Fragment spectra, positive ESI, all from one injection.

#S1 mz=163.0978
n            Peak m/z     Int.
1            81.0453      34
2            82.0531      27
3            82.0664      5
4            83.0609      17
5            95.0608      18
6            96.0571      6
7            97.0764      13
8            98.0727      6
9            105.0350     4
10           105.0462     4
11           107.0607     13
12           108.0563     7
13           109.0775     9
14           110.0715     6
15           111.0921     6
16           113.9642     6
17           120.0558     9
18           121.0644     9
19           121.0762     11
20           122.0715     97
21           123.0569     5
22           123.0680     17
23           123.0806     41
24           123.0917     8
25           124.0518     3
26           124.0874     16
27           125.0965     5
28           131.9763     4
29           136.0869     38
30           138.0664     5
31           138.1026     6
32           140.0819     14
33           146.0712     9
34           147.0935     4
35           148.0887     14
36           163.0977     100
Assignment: Composition C8H11N4+; not identified further. Confidence 1.00. Elutes at 453 s.
Annotated peaks: 163.0977: precursor | 146.0712: C8H8N3+ loss of NH3 | 136.0869: C7H10N3+ loss of HCN | 124.0874: C6H10N3+ loss of C2HN | 123.0917: C7H11N2+ loss of CN2 | 123.0806: C6H9N3+• | 123.0680: C5H7N4+ loss of C3H4 | 122.0715: C6H8N3+ loss of C2H3N | 121.0762: C7H9N2+ loss of CH2N2 | 120.0558: C6H6N3+ loss of C2H5N | 110.0715: C5H8N3+ loss of C3H3N | 109.0775: C6H9N2+ loss of C2H2N2 | 108.0563: C5H6N3+ loss of C3H5N | 107.0607: C6H7N2+ loss of C2H4N2 | 98.0727: C4H8N3+ loss of C4H3N | 97.0764: C5H9N2+ loss of C3H2N2 | 96.0571: C4H6N3+ loss of C4H5N | 95.0608: C5H7N2+ loss of C3H4N2 | 83.0609: C4H7N2+ loss of C4H4N2 | 82.0664: C5H8N+ loss of C3H3N3 | 81.0453: C4H5N2+ loss of C4H6N2

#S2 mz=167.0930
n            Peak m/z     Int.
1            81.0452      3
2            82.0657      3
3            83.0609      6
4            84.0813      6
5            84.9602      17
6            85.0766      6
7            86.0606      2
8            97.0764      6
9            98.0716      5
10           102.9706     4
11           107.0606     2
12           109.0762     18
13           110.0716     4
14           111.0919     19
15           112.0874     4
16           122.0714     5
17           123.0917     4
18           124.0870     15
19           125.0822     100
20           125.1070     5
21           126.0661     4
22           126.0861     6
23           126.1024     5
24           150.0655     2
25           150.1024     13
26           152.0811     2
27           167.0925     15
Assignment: Ion C7H11N4O+, likely [M+H]+ of C7H10N4O; structure open. Likely class: Organonitrogen compounds. Confidence 0.91. Elutes at 453 s.
Possible structures for C7H10N4O [M+H]+ (probability): CC(=O)Nc1nc(C)nc(C)n1 (in silico), p=6% | CC(=O)Nc1nnc(C)c(C)n1 (in silico), p=5% | N-[6-(methylamino)pyrimidin-4-yl]acetamide, CNc1cc(NC(C)=O)ncn1, p=4% | not listed, p=85%
Annotated peaks: 167.0925: precursor | 126.0661: C5H8N3O+ loss of C2H3N | 125.0822: C5H9N4+ loss of C2H2O | 124.0870: C6H10N3+ loss of HNCO | 122.0714: C6H8N3+ loss of CH3NO | 111.0919: C6H11N2+ loss of CN2O | 110.0716: C5H8N3+ loss of C2H3NO | 109.0762: C6H9N2+ loss of CH2N2O | 98.0716: C4H8N3+ loss of C3H3NO | 97.0764: C5H9N2+ loss of C2H2N2O | 85.0766: C4H9N2+ loss of C3H2N2O | 84.0813: C5H10N+ loss of C2HN3O | 83.0609: C4H7N2+ loss of C3H4N2O

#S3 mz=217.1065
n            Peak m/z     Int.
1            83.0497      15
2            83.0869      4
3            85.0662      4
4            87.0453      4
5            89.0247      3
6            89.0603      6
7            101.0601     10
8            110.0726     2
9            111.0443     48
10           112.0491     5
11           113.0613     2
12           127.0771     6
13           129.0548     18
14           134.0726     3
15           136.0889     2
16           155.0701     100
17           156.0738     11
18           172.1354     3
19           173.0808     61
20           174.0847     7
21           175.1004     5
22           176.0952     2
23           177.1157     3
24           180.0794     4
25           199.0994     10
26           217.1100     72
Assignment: Composition C10H17O5+; not identified further. Confidence 0.99. Elutes at 454 s.
Annotated peaks: 217.1100: precursor | 173.0808: C8H13O4+ loss of C2H4O | 155.0701: C8H11O3+ loss of C2H6O2 | 129.0548: C6H9O3+ loss of C4H8O2 | 127.0771: C7H11O2+ loss of C3H6O3 | 111.0443: C6H7O2+ | 101.0601: C5H9O2+ | 89.0603: C4H9O2+ | 83.0497: C5H7O+

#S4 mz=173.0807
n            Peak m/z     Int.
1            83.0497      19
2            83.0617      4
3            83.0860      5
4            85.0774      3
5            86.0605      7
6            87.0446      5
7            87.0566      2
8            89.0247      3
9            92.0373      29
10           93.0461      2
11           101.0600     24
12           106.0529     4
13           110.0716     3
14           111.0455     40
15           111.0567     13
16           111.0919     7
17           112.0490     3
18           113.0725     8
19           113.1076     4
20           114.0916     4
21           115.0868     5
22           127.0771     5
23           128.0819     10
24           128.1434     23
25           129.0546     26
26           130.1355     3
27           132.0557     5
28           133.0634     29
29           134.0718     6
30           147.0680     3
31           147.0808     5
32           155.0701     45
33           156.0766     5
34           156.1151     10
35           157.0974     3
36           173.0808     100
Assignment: Composition C8H13O4+; not identified further. May be an in-source fragment. Confidence 0.99. Elutes at 454 s.
Annotated peaks: 173.0808: precursor | 155.0701: C8H11O3+ loss of H2O | 129.0546: C6H9O3+ loss of C2H4O | 127.0771: C7H11O2+ loss of CH2O2 | 111.0455: C6H7O2+ loss of C2H6O2 | 101.0600: C5H9O2+ loss of C3H4O2 | 89.0247: C3H5O3+ loss of C5H8O | 87.0446: C4H7O2+ loss of C4H6O2 | 83.0860: C6H11+ loss of C2H2O4 | 83.0497: C5H7O+ loss of C3H6O3

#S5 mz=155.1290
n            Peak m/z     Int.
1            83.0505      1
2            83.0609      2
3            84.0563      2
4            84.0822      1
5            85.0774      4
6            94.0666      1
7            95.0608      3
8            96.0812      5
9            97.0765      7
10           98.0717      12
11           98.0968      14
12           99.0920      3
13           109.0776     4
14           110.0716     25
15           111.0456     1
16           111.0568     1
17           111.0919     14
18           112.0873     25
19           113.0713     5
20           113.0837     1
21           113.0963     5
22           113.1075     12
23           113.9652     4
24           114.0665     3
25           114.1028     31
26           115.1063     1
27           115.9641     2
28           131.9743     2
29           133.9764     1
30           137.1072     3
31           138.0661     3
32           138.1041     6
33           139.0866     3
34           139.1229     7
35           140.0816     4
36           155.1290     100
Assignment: Composition C7H15N4+; not identified further. Confidence 0.99. Elutes at 454 s.
Annotated peaks: 155.1290: precursor | 138.1041: C7H12N3+ loss of NH3 | 114.1028: C5H12N3+ loss of C2H3N | 113.1075: C6H13N2+ loss of CH2N2 | 112.0873: C5H10N3+ loss of C2H5N | 111.0919: C6H11N2+ loss of CH4N2 | 110.0716: C5H8N3+ loss of C2H7N | 109.0776: C6H9N2+ loss of CH6N2 | 99.0920: C5H11N2+ loss of C2H4N2 | 98.0968: C6H12N+ loss of CH3N3 | 98.0717: C4H8N3+ loss of C3H7N | 97.0765: C5H9N2+ loss of C2H6N2 | 96.0812: C6H10N+ loss of CH5N3 | 95.0608: C5H7N2+ loss of C2H8N2 | 94.0666: C6H8N+ loss of CH7N3 | 85.0774: C4H9N2+ loss of C3H6N2 | 84.0563: C3H6N3+ loss of C4H9N | 83.0609: C4H7N2+ loss of C3H8N2

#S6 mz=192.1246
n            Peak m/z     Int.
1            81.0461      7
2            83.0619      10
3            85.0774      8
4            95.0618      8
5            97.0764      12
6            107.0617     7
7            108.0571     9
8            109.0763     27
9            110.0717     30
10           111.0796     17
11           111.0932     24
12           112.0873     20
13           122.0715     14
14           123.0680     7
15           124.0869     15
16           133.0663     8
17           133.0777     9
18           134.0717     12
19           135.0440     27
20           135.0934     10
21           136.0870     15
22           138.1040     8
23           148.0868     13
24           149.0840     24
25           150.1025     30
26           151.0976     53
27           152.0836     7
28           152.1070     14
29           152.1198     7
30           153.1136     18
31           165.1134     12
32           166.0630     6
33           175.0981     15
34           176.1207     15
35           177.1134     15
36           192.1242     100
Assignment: Composition C9H14N5+; not identified further. Confidence 0.96. Elutes at 454 s.
Annotated peaks: 192.1242: precursor | 175.0981: C9H11N4+ loss of NH3 | 165.1134: C8H13N4+ loss of HCN | 153.1136: C7H13N4+ loss of C2HN | 152.1198: C8H14N3+ loss of CN2 | 152.1070: C7H12N4+• | 151.0976: C7H11N4+ loss of C2H3N | 150.1025: C8H12N3+ loss of CH2N2 | 149.0840: C7H9N4+ loss of C2H5N | 148.0868: C8H10N3+ loss of CH4N2 | 138.1040: C7H12N3+ loss of C2H2N2 | 136.0870: C7H10N3+ loss of C2H4N2 | 135.0934: C8H11N2+ loss of CH3N3 | 134.0717: C7H8N3+ loss of C2H6N2 | 133.0777: C8H9N2+ loss of CH5N3 | 124.0869: C6H10N3+ loss of C3H4N2 | 123.0680: C5H7N4+ loss of C4H7N | 122.0715: C6H8N3+ loss of C3H6N2 | 112.0873: C5H10N3+ loss of C4H4N2 | 111.0932: C6H11N2+ loss of C3H3N3 | 110.0717: C5H8N3+ loss of C4H6N2 | 109.0763: C6H9N2+ loss of C3H5N3 | 108.0571: C5H6N3+ loss of C4H8N2 | 107.0617: C6H7N2+ loss of C3H7N3 | 97.0764: C5H9N2+ loss of C4H5N3 | 95.0618: C5H7N2+ loss of C4H7N3 | 85.0774: C4H9N2+ | 83.0619: C4H7N2+ | 81.0461: C4H5N2+

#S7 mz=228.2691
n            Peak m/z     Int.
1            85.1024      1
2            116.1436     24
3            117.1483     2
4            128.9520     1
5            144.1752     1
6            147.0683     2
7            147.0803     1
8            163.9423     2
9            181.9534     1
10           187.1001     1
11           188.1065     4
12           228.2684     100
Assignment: Composition C15H34N+; not identified further. Confidence 0.96. Elutes at 456 s.
Annotated peaks: 228.2684: precursor | 116.1436: C7H18N+

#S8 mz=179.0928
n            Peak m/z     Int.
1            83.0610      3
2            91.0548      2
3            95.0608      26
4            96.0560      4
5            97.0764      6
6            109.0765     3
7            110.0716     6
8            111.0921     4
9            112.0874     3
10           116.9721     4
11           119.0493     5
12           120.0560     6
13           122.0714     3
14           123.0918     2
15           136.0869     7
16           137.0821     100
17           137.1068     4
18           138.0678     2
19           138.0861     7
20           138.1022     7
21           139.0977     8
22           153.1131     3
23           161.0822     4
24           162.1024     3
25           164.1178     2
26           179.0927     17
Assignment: Composition C8H11N4O+; not identified further. Confidence 0.96. Elutes at 456 s.
Annotated peaks: 179.0927: precursor | 137.0821: C6H9N4+ loss of C2H2O | 136.0869: C7H10N3+ loss of HNCO | 120.0560: C6H6N3+ loss of C2H5NO | 110.0716: C5H8N3+ loss of C3H3NO | 97.0764: C5H9N2+ loss of C3H2N2O | 95.0608: C5H7N2+ loss of C3H4N2O

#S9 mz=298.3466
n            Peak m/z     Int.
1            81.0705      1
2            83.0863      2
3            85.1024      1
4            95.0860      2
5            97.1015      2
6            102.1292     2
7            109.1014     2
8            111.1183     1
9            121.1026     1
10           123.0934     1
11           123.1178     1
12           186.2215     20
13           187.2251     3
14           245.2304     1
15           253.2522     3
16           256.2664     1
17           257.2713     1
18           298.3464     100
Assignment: Composition C20H44N+; not identified further. Likely class: Organonitrogen compounds. Confidence 0.97. Elutes at 456 s.
Annotated peaks: 298.3464: precursor | 186.2215: C12H28N+ | 111.1183: C8H15+ | 102.1292: C6H16N+ | 97.1015: C7H13+ | 85.1024: C6H13+ | 83.0863: C6H11+

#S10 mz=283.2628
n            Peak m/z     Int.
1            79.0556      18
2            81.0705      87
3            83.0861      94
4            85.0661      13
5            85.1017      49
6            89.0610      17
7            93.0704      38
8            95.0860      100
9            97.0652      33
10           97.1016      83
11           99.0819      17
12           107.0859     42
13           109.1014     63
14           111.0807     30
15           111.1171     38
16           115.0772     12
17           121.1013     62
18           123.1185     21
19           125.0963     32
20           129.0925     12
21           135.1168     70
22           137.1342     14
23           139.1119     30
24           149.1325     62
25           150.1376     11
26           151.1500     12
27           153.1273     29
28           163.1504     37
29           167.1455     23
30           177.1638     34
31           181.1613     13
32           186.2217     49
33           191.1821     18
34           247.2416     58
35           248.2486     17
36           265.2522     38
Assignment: Composition C18H35O2+; not identified further. Confidence 1.00. Elutes at 457 s.
Annotated peaks: 265.2522: C18H33O+ loss of H2O | 247.2416: C18H31+ loss of 2 H2O | 153.1273: C10H17O+ | 151.1500: C11H19+ | 149.1325: C11H17+ | 139.1119: C9H15O+ | 137.1342: C10H17+ | 135.1168: C10H15+ | 129.0925: C7H13O2+ | 125.0963: C8H13O+ | 123.1185: C9H15+ | 121.1013: C9H13+ | 115.0772: C6H11O2+ | 111.1171: C8H15+ | 111.0807: C7H11O+ | 109.1014: C8H13+ | 107.0859: C8H11+ | 99.0819: C6H11O+ | 97.1016: C7H13+ | 97.0652: C6H9O+ | 95.0860: C7H11+ | 93.0704: C7H9+ | 85.1017: C6H13+ | 85.0661: C5H9O+ | 83.0861: C6H11+ | 81.0705: C6H9+ | 79.0556: C6H7+

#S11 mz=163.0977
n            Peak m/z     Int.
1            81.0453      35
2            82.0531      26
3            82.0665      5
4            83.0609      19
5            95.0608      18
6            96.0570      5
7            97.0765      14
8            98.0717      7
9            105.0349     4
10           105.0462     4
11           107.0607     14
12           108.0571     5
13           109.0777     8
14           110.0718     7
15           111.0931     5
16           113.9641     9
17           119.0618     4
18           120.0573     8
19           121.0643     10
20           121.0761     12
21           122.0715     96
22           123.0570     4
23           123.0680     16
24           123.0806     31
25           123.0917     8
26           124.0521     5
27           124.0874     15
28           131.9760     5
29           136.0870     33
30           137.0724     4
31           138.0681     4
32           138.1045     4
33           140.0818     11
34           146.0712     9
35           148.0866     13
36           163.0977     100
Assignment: Composition C8H11N4+; not identified further. Confidence 1.00. Elutes at 459 s.
Annotated peaks: 163.0977: precursor | 146.0712: C8H8N3+ loss of NH3 | 136.0870: C7H10N3+ loss of HCN | 124.0874: C6H10N3+ loss of C2HN | 123.0917: C7H11N2+ loss of CN2 | 123.0806: C6H9N3+• | 123.0680: C5H7N4+ loss of C3H4 | 122.0715: C6H8N3+ loss of C2H3N | 121.0761: C7H9N2+ loss of CH2N2 | 121.0643: C6H7N3+• | 120.0573: C6H6N3+ loss of C2H5N | 110.0718: C5H8N3+ loss of C3H3N | 109.0777: C6H9N2+ loss of C2H2N2 | 108.0571: C5H6N3+ loss of C3H5N | 107.0607: C6H7N2+ loss of C2H4N2 | 105.0462: C6H5N2+ loss of C2H6N2 | 98.0717: C4H8N3+ loss of C4H3N | 97.0765: C5H9N2+ loss of C3H2N2 | 96.0570: C4H6N3+ loss of C4H5N | 95.0608: C5H7N2+ loss of C3H4N2 | 83.0609: C4H7N2+ loss of C4H4N2 | 82.0665: C5H8N+ loss of C3H3N3 | 81.0453: C4H5N2+ loss of C4H6N2

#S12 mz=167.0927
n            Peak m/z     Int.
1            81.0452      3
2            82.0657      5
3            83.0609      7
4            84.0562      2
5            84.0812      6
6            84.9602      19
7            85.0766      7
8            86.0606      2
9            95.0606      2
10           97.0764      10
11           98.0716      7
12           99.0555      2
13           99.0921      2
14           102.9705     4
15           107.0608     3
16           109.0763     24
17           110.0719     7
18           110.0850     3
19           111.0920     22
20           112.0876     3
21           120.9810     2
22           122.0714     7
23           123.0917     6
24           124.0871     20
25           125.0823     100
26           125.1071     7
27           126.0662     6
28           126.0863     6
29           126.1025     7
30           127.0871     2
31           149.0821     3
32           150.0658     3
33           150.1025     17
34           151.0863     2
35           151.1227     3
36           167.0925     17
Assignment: Ion C7H11N4O+, likely [M+H]+ of C7H10N4O; structure open. Likely class: Organonitrogen compounds. Confidence 0.90. Elutes at 459 s.
Possible structures for C7H10N4O [M+H]+ (probability): CC(=O)Nc1nc(C)nc(C)n1 (in silico), p=6% | CC(=O)Nc1nnc(C)c(C)n1 (in silico), p=5% | N-[6-(methylamino)pyrimidin-4-yl]acetamide, CNc1cc(NC(C)=O)ncn1, p=4% | not listed, p=85%
Annotated peaks: 167.0925: precursor | 126.0662: C5H8N3O+ loss of C2H3N | 125.0823: C5H9N4+ loss of C2H2O | 124.0871: C6H10N3+ loss of HNCO | 122.0714: C6H8N3+ loss of CH3NO | 111.0920: C6H11N2+ loss of CN2O | 110.0719: C5H8N3+ loss of C2H3NO | 109.0763: C6H9N2+ loss of CH2N2O | 98.0716: C4H8N3+ loss of C3H3NO | 97.0764: C5H9N2+ loss of C2H2N2O | 85.0766: C4H9N2+ loss of C3H2N2O | 84.0812: C5H10N+ loss of C2HN3O | 83.0609: C4H7N2+ loss of C3H4N2O | 82.0657: C5H8N+ loss of C2H3N3O

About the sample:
Source: Homo sapiens
Instrument: Q Exactive
Preparation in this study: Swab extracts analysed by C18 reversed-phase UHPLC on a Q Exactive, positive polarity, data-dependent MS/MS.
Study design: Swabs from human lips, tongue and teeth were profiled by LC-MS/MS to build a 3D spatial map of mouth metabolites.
Method: C18 RP-UHPLC, Q Exactive, positive mode
Material: mouth swab
Study: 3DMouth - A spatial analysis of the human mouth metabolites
